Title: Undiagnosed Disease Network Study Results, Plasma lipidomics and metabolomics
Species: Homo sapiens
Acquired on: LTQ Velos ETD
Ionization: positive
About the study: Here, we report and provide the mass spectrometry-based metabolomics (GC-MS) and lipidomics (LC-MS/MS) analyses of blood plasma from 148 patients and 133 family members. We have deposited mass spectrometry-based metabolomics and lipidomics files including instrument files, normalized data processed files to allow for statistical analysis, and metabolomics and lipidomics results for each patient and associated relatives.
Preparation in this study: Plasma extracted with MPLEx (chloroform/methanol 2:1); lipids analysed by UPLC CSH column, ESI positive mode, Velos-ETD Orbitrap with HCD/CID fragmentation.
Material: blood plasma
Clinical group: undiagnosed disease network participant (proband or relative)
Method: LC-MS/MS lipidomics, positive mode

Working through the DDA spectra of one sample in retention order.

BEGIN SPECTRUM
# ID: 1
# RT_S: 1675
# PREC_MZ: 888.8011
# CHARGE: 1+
pic 589.5789 / 999
pic 591.5266 / 465
pic 601.5598 / 678
pic 603.5212 / 374 = C38H69NO4+•
pic 853.8204 / 64
pic 871.7736 / 515 = C56H103O6+ (loss of NH3)
END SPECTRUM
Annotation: Ion formula C56H106NO6+; adduct and structure open.

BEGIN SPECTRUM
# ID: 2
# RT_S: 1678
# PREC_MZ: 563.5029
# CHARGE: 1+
pic 95.0854 / 600 = C7H11+
pic 97.1010 / 244 = C7H13+
pic 107.0855 / 74 = C8H11+
pic 109.1012 / 417 = C8H13+
pic 111.1168 / 138 = C8H15+
pic 121.1013 / 249 = C9H13+
pic 123.1170 / 207 = C9H15+
pic 135.1170 / 260 = C10H15+
pic 137.1327 / 107 = C10H17+
pic 149.1326 / 123 = C11H17+
pic 151.1483 / 84 = C11H19+
pic 225.2218 / 133 = C15H29O+
pic 265.2530 / 147 = C18H33O+
pic 563.5042 / 999 = precursor
END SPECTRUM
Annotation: Ion formula C36H67O4+; adduct and structure open. Class: Glycerolipids.

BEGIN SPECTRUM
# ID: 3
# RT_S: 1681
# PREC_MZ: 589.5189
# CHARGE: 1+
pic 93.0697 / 121 = C7H9+
pic 95.0854 / 616 = C7H11+
pic 97.1010 / 259 = C7H13+
pic 107.0855 / 115 = C8H11+
pic 109.1012 / 418 = C8H13+
pic 111.1168 / 124 = C8H15+
pic 121.1013 / 325 = C9H13+
pic 123.1169 / 218 = C9H15+
pic 135.1170 / 301 = C10H15+
pic 137.1327 / 130 = C10H17+
pic 149.1327 / 165 = C11H17+
pic 263.2374 / 128 = C18H31O+
pic 265.2528 / 117 = C18H33O+
pic 589.5200 / 999 = precursor
END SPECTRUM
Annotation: Ion formula C38H69O4+; adduct and structure open. Class: Glycerolipids.

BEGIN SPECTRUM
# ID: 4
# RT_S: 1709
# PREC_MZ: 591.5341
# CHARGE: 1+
pic 95.0854 / 560 = C7H11+
pic 97.1010 / 297 = C7H13+
pic 107.0855 / 74 = C8H11+
pic 109.1012 / 433 = C8H13+
pic 111.1168 / 140 = C8H15+
pic 121.1012 / 247 = C9H13+
pic 123.1169 / 216 = C9H15+
pic 135.1170 / 244 = C10H15+
pic 137.1326 / 95 = C10H17+
pic 149.1326 / 132 = C11H17+
pic 247.2424 / 103 = C18H31+
pic 253.2530 / 98 = C17H33O+
pic 265.2528 / 194 = C18H33O+
pic 591.5355 / 999 = precursor
END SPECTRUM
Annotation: Ion formula C38H71O4+; adduct and structure open.

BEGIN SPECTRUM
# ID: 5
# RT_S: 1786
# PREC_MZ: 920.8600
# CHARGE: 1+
pic 95.0854 / 76 = C7H11+
pic 265.2531 / 92 = C18H33O+
pic 549.4877 / 149 = C35H65O4+
pic 563.5045 / 89 = C36H67O4+
pic 577.5193 / 643 = C37H69O4+
pic 591.5353 / 166 = C38H71O4+
pic 605.5507 / 221 = C39H73O4+
pic 619.5670 / 320 = C40H75O4+
pic 621.5819 / 999 = C40H77O4+
pic 633.5823 / 177 = C41H77O4+
pic 647.5976 / 815 = C42H79O4+
pic 649.6142 / 110 = C42H81O4+
pic 661.6138 / 97 = C43H81O4+
pic 675.6286 / 125 = C44H83O4+
END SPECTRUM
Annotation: Lipid: TG 55:1 (C58H110O6, [M+NH4]+). Sum composition; the individual chains are not resolved.
